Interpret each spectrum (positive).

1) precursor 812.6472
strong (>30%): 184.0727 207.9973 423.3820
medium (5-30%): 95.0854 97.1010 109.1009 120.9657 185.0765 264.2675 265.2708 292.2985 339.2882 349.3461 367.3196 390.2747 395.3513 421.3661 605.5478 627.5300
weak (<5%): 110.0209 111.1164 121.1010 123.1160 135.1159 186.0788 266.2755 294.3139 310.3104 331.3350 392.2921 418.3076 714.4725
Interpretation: Composition C47H91NO7P+; not identified further. (p = 0.97). Retention 64.4 min.
Peaks: 95.0854 C7H11+; 97.1010 C7H13+; 109.1009 C8H13+; 121.1010 C9H13+; 123.1160 C9H15+; 184.0727 C5H15NO4P+; 264.2675 C18H34N+; 292.2985 C20H38N+; 339.2882 C21H39O3+; 349.3461 C24H45O+; 367.3196 C23H43O3+; 390.2747 C20H41NO4P+; 395.3513 C25H47O3+; 421.3661 C27H49O3+; 423.3820 C27H51O3+; 605.5478 C39H73O4+

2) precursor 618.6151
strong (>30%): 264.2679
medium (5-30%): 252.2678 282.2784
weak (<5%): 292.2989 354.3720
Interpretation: Head-group and chain ions give ceramide: Cer 18:1;O2/23:0, C41H81NO3, [M+H-H2O]+. Retention 64.8 min.
Peaks: 252.2678 C17H34N+; 264.2679 C18H34N+; 282.2784 C18H36NO+

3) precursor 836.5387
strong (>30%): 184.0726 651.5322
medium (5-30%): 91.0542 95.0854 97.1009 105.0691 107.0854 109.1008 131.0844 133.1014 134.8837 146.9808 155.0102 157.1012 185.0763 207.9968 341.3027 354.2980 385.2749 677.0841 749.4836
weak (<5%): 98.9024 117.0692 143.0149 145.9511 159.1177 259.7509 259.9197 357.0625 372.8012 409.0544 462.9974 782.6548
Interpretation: Ion C46H79NO10P+, likely [M+H]+ of C46H78NO10P; structure open. Likely class: Glycerophospholipids. (p = 0.95). Retention 65.4 min.
Peaks: 91.0542 C7H7+; 95.0854 C7H11+; 97.1009 C7H13+; 105.0691 C8H9+; 107.0854 C8H11+; 109.1008 C8H13+; 117.0692 C9H9+; 131.0844 C10H11+; 133.1014 C10H13+; 155.0102 C3H8O5P+; 157.1012 C12H13+; 184.0726 C5H15NO4P+; 341.3027 C21H41O3+; 354.2980 C21H40NO3+

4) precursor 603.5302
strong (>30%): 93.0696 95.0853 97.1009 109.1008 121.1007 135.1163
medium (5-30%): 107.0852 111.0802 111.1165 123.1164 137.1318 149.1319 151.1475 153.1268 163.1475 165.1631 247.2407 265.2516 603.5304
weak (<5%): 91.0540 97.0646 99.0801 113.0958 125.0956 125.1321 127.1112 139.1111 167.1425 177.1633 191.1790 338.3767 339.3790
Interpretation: Ion C39H71O4+, likely [M+H-H2O]+ of C39H72O5; structure open. Likely class: Glycerolipids. (p = 0.96). Retention 67.1 min.
Peaks: 91.0540 C7H7+; 93.0696 C7H9+; 95.0853 C7H11+; 97.0646 C6H9O+; 97.1009 C7H13+; 107.0852 C8H11+; 109.1008 C8H13+; 111.0802 C7H11O+; 111.1165 C8H15+; 121.1007 C9H13+; 123.1164 C9H15+; 135.1163 C10H15+; 137.1318 C10H17+; 149.1319 C11H17+; 151.1475 C11H19+; 153.1268 C10H17O+; 163.1475 C12H19+; 165.1631 C12H21+; 247.2407 C18H31+; 265.2516 C18H33O+; 603.5304 C39H71O4+ precursor

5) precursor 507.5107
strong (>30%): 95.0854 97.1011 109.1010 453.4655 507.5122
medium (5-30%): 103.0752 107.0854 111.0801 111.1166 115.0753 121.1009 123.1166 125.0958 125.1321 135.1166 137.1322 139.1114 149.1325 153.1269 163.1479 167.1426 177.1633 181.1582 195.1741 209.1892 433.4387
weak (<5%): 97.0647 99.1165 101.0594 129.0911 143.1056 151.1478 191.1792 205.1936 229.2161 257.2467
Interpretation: Best ion formula, uncertain: C34H67O2+. (p = 0.52). Retention 67.4 min.
Peaks: 95.0854 C7H11+; 97.0647 C6H9O+; 97.1011 C7H13+; 99.1165 C7H15+; 101.0594 C5H9O2+; 103.0752 C5H11O2+; 107.0854 C8H11+; 109.1010 C8H13+; 111.0801 C7H11O+; 111.1166 C8H15+; 115.0753 C6H11O2+; 121.1009 C9H13+; 123.1166 C9H15+; 125.0958 C8H13O+; 125.1321 C9H17+; 129.0911 C7H13O2+; 135.1166 C10H15+; 137.1322 C10H17+; 139.1114 C9H15O+; 143.1056 C8H15O2+; 149.1325 C11H17+; 151.1478 C11H19+; 153.1269 C10H17O+; 163.1479 C12H19+; 167.1426 C11H19O+; 177.1633 C13H21+; 181.1582 C12H21O+; 191.1792 C14H23+; 195.1741 C13H23O+; 205.1936 C15H25+; 209.1892 C14H25O+; 229.2161 C14H29O2+; 257.2467 C16H33O2+; 433.4387 C30H57O+ loss of C4H10O; 453.4655 C30H61O2+ loss of C4H6; 507.5122 C34H67O2+ precursor

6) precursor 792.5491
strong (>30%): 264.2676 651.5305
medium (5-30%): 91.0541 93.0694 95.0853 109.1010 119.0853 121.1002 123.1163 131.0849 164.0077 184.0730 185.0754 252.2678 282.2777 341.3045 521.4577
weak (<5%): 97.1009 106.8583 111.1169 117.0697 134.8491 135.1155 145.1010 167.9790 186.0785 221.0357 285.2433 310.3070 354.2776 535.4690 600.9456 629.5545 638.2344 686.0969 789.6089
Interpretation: Composition C45H79NO8P+; not identified further. Likely class: Glycerophospholipids. (p = 1.00). Retention 68.7 min.
Peaks: 91.0541 C7H7+; 93.0694 C7H9+; 95.0853 C7H11+; 97.1009 C7H13+; 109.1010 C8H13+; 117.0697 C9H9+; 119.0853 C9H11+; 121.1002 C9H13+; 123.1163 C9H15+; 131.0849 C10H11+; 135.1155 C10H15+; 145.1010 C11H13+; 184.0730 C5H15NO4P+; 252.2678 C17H34N+; 264.2676 C18H34N+; 282.2777 C18H36NO+; 341.3045 C21H41O3+; 535.4690 C34H63O4+

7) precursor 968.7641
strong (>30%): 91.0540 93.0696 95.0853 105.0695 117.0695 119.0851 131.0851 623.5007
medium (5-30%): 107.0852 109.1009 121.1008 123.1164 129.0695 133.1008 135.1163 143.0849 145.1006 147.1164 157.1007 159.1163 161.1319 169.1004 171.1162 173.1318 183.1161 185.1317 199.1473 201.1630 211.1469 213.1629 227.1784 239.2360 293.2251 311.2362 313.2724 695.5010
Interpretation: Lipid: TG 60:12 (C63H98O6, [M+NH4]+). Retention 69.0 min.
Peaks: 91.0540 C7H7+; 93.0696 C7H9+; 95.0853 C7H11+; 105.0695 C8H9+; 107.0852 C8H11+; 109.1009 C8H13+; 117.0695 C9H9+; 119.0851 C9H11+; 121.1008 C9H13+; 123.1164 C9H15+; 129.0695 C10H9+; 131.0851 C10H11+; 133.1008 C10H13+; 135.1163 C10H15+; 143.0849 C11H11+; 145.1006 C11H13+; 147.1164 C11H15+; 157.1007 C12H13+; 159.1163 C12H15+; 161.1319 C12H17+; 169.1004 C13H13+; 171.1162 C13H15+; 173.1318 C13H17+; 183.1161 C14H15+; 185.1317 C14H17+; 199.1473 C15H19+; 201.1630 C15H21+; 211.1469 C16H19+; 213.1629 C16H21+; 227.1784 C17H23+; 239.2360 C16H31O+; 293.2251 C22H29+; 311.2362 C22H31O+; 313.2724 C19H37O3+; 623.5007 C41H67O4+; 695.5010 C47H67O4+

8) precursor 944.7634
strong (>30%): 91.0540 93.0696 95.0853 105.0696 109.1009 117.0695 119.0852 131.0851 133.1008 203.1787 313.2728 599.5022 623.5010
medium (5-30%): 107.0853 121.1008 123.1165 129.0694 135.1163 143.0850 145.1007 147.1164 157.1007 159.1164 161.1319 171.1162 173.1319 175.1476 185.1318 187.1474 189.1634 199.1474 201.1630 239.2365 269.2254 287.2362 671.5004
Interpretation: Level 3: TG 58:10 | C61H98O6 | [M+NH4]+. Sum composition; the individual chains are not resolved. Retention 69.3 min.
Peaks: 91.0540 C7H7+; 93.0696 C7H9+; 95.0853 C7H11+; 105.0696 C8H9+; 107.0853 C8H11+; 109.1009 C8H13+; 117.0695 C9H9+; 119.0852 C9H11+; 121.1008 C9H13+; 123.1165 C9H15+; 129.0694 C10H9+; 131.0851 C10H11+; 133.1008 C10H13+; 135.1163 C10H15+; 143.0850 C11H11+; 145.1007 C11H13+; 147.1164 C11H15+; 157.1007 C12H13+; 159.1164 C12H15+; 161.1319 C12H17+; 171.1162 C13H15+; 173.1319 C13H17+; 175.1476 C13H19+; 185.1318 C14H17+; 187.1474 C14H19+; 189.1634 C14H21+; 199.1474 C15H19+; 201.1630 C15H21+; 203.1787 C15H23+; 239.2365 C16H31O+; 269.2254 C20H29+; 287.2362 C20H31O+; 313.2728 C19H37O3+; 599.5022 C39H67O4+; 623.5010 C41H67O4+; 671.5004 C45H67O4+

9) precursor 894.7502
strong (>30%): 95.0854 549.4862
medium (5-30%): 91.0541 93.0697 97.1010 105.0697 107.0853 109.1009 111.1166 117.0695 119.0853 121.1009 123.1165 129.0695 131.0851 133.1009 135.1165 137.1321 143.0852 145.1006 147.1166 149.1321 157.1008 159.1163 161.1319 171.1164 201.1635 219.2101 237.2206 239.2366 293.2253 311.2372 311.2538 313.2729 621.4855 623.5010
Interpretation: triacylglycerol; TG 54:7; C57H96O6; [M+NH4]+. Retention 69.5 min.
Peaks: 91.0541 C7H7+; 93.0697 C7H9+; 95.0854 C7H11+; 97.1010 C7H13+; 105.0697 C8H9+; 107.0853 C8H11+; 109.1009 C8H13+; 111.1166 C8H15+; 117.0695 C9H9+; 119.0853 C9H11+; 121.1009 C9H13+; 123.1165 C9H15+; 129.0695 C10H9+; 131.0851 C10H11+; 133.1009 C10H13+; 135.1165 C10H15+; 137.1321 C10H17+; 143.0852 C11H11+; 145.1006 C11H13+; 147.1166 C11H15+; 149.1321 C11H17+; 157.1008 C12H13+; 159.1163 C12H15+; 161.1319 C12H17+; 171.1164 C13H15+; 201.1635 C15H21+; 219.2101 C16H27+; 237.2206 C16H29O+; 239.2366 C16H31O+; 293.2253 C22H29+; 311.2372 C22H31O+; 313.2729 C19H37O3+; 549.4862 C35H65O4+; 621.4855 C41H65O4+; 623.5010 C41H67O4+

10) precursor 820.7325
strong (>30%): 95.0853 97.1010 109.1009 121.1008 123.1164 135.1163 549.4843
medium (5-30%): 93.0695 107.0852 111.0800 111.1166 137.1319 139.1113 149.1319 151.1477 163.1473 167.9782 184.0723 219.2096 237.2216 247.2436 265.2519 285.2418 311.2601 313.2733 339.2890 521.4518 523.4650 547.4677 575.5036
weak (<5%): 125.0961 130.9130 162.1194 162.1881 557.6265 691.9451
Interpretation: Level 3: TG 48:2 | C51H94O6 | [M+NH4]+. Sum composition; the individual chains are not resolved. Retention 69.9 min.
Peaks: 93.0695 C7H9+; 95.0853 C7H11+; 97.1010 C7H13+; 107.0852 C8H11+; 109.1009 C8H13+; 111.0800 C7H11O+; 111.1166 C8H15+; 121.1008 C9H13+; 123.1164 C9H15+; 125.0961 C8H13O+; 135.1163 C10H15+; 137.1319 C10H17+; 139.1113 C9H15O+; 149.1319 C11H17+; 151.1477 C11H19+; 163.1473 C12H19+; 219.2096 C16H27+; 237.2216 C16H29O+; 265.2519 C18H33O+; 285.2418 C17H33O3+; 313.2733 C19H37O3+; 339.2890 C21H39O3+; 549.4843 C35H65O4+; 575.5036 C37H67O4+

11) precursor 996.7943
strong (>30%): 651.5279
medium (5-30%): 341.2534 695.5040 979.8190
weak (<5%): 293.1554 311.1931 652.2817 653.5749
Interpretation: triacylglycerol; TG 62:12; C65H102O6; [M+NH4]+. Retention 70.1 min.
Peaks: 695.5040 C47H67O4+

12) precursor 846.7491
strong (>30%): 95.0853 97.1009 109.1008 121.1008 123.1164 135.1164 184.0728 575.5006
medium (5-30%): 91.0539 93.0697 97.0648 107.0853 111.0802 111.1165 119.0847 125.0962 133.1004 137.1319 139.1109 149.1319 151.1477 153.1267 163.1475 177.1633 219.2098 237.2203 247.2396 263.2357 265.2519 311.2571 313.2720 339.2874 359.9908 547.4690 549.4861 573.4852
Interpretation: Level 3: TG 50:3 | C53H96O6 | [M+NH4]+. Retention 70.1 min.
Peaks: 91.0539 C7H7+; 93.0697 C7H9+; 95.0853 C7H11+; 97.0648 C6H9O+; 97.1009 C7H13+; 107.0853 C8H11+; 109.1008 C8H13+; 111.0802 C7H11O+; 111.1165 C8H15+; 119.0847 C9H11+; 121.1008 C9H13+; 123.1164 C9H15+; 125.0962 C8H13O+; 133.1004 C10H13+; 135.1164 C10H15+; 137.1319 C10H17+; 139.1109 C9H15O+; 149.1319 C11H17+; 151.1477 C11H19+; 153.1267 C10H17O+; 163.1475 C12H19+; 177.1633 C13H21+; 219.2098 C16H27+; 237.2203 C16H29O+; 263.2357 C18H31O+; 265.2519 C18H33O+; 311.2571 C19H35O3+; 313.2720 C19H37O3+; 339.2874 C21H39O3+; 547.4690 C35H63O4+; 549.4861 C35H65O4+; 573.4852 C37H65O4+; 575.5006 C37H67O4+

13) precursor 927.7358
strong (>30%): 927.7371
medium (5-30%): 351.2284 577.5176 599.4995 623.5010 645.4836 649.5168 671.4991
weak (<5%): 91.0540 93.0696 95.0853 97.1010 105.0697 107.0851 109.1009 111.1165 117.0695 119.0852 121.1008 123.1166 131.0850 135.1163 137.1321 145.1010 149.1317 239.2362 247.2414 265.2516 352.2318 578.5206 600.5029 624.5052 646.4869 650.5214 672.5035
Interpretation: Best ion formula, uncertain: C59H100NaO6+. Retention 70.3 min.
Peaks: 91.0540 C7H7+; 93.0696 C7H9+; 95.0853 C7H11+; 97.1010 C7H13+; 107.0851 C8H11+; 109.1009 C8H13+; 121.1008 C9H13+; 123.1166 C9H15+; 131.0850 C10H11+; 135.1163 C10H15+; 239.2362 C16H31O+; 265.2516 C18H33O+; 351.2284 C22H32NaO2+; 671.4991 C43H68NaO4+; 927.7371 C59H100NaO6+ precursor

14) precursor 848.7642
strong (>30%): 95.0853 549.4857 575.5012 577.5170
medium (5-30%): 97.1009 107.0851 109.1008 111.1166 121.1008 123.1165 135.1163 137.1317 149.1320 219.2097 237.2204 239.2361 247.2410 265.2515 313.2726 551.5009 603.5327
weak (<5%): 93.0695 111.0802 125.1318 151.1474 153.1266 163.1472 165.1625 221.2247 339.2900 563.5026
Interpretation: [M+NH4]+ of TG 50:2, C53H98O6 (rule-based lipid annotation). Retention 70.7 min.
Peaks: 93.0695 C7H9+; 95.0853 C7H11+; 97.1009 C7H13+; 107.0851 C8H11+; 109.1008 C8H13+; 111.1166 C8H15+; 121.1008 C9H13+; 123.1165 C9H15+; 135.1163 C10H15+; 137.1317 C10H17+; 149.1320 C11H17+; 163.1472 C12H19+; 219.2097 C16H27+; 237.2204 C16H29O+; 239.2361 C16H31O+; 247.2410 C18H31+; 265.2515 C18H33O+; 313.2726 C19H37O3+; 339.2900 C21H39O3+; 549.4857 C35H65O4+; 551.5009 C35H67O4+; 575.5012 C37H67O4+; 577.5170 C37H69O4+; 603.5327 C39H71O4+

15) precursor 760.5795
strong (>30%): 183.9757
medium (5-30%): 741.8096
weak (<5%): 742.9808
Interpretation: Composition C42H83NO8P+; not identified further. Likely class: Glycerophospholipids. (p = 0.92). Retention 70.7 min.

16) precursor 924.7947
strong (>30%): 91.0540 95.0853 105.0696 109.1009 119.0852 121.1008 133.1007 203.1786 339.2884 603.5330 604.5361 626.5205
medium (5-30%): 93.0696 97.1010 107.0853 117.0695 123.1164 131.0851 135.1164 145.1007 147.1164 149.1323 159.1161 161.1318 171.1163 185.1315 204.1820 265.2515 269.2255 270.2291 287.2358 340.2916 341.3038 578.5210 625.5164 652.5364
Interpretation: [M+NH4]+ of TG 56:6, C59H102O6 (rule-based lipid annotation). Retention 70.8 min.
Peaks: 91.0540 C7H7+; 93.0696 C7H9+; 95.0853 C7H11+; 97.1010 C7H13+; 105.0696 C8H9+; 107.0853 C8H11+; 109.1009 C8H13+; 117.0695 C9H9+; 119.0852 C9H11+; 121.1008 C9H13+; 123.1164 C9H15+; 131.0851 C10H11+; 133.1007 C10H13+; 135.1164 C10H15+; 145.1007 C11H13+; 147.1164 C11H15+; 149.1323 C11H17+; 159.1161 C12H15+; 161.1318 C12H17+; 171.1163 C13H15+; 185.1315 C14H17+; 203.1786 C15H23+; 265.2515 C18H33O+; 269.2255 C20H29+; 287.2358 C20H31O+; 339.2884 C21H39O3+; 341.3038 C21H41O3+; 603.5330 C39H71O4+; 625.5164 C41H69O4+

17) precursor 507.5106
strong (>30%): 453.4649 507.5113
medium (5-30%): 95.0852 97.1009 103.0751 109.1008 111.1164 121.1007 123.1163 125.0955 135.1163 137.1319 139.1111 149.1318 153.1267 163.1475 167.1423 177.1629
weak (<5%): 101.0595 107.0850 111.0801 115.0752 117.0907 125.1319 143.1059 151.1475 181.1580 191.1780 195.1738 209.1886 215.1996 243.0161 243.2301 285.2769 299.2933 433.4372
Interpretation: Best ion formula, uncertain: C34H67O2+. (p = 0.52). Retention 71.1 min.
Peaks: 95.0852 C7H11+; 97.1009 C7H13+; 103.0751 C5H11O2+; 107.0850 C8H11+; 109.1008 C8H13+; 111.0801 C7H11O+; 111.1164 C8H15+; 115.0752 C6H11O2+; 117.0907 C6H13O2+; 121.1007 C9H13+; 123.1163 C9H15+; 125.0955 C8H13O+; 125.1319 C9H17+; 135.1163 C10H15+; 137.1319 C10H17+; 139.1111 C9H15O+; 143.1059 C8H15O2+; 149.1318 C11H17+; 151.1475 C11H19+; 153.1267 C10H17O+; 163.1475 C12H19+; 167.1423 C11H19O+; 177.1629 C13H21+; 181.1580 C12H21O+; 191.1780 C14H23+; 195.1738 C13H23O+; 209.1886 C14H25O+; 215.1996 C13H27O2+; 243.2301 C15H31O2+; 285.2769 C18H37O2+; 299.2933 C19H39O2+; 433.4372 C30H57O+ loss of C4H10O; 453.4649 C30H61O2+ loss of C4H6; 507.5113 C34H67O2+ precursor

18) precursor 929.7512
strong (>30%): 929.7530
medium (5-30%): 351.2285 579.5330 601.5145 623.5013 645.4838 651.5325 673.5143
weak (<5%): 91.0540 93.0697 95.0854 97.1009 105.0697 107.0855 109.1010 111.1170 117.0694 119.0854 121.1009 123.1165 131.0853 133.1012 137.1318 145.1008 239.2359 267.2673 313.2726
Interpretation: Best ion formula, uncertain: C59H102NaO6+. Retention 71.2 min.
Peaks: 91.0540 C7H7+; 93.0697 C7H9+; 95.0854 C7H11+; 97.1009 C7H13+; 109.1010 C8H13+; 111.1170 C8H15+; 119.0854 C9H11+; 123.1165 C9H15+; 131.0853 C10H11+; 239.2359 C16H31O+; 267.2673 C18H35O+; 351.2285 C22H32NaO2+; 645.4838 C41H66NaO4+; 673.5143 C43H70NaO4+; 929.7530 C59H102NaO6+ precursor

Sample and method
Organism: Mus musculus
Mass spectrometer: LTQ Orbitrap Velos
Run details: material: brain cortex; treatment: wild-type West Nile virus; time: 4 days; method: LC-MS/MS lipidomics, positive mode, C18 150 mm; extract: MPLEx chloroform/methanol, lipid phase; strain: C57BL/6J
Study: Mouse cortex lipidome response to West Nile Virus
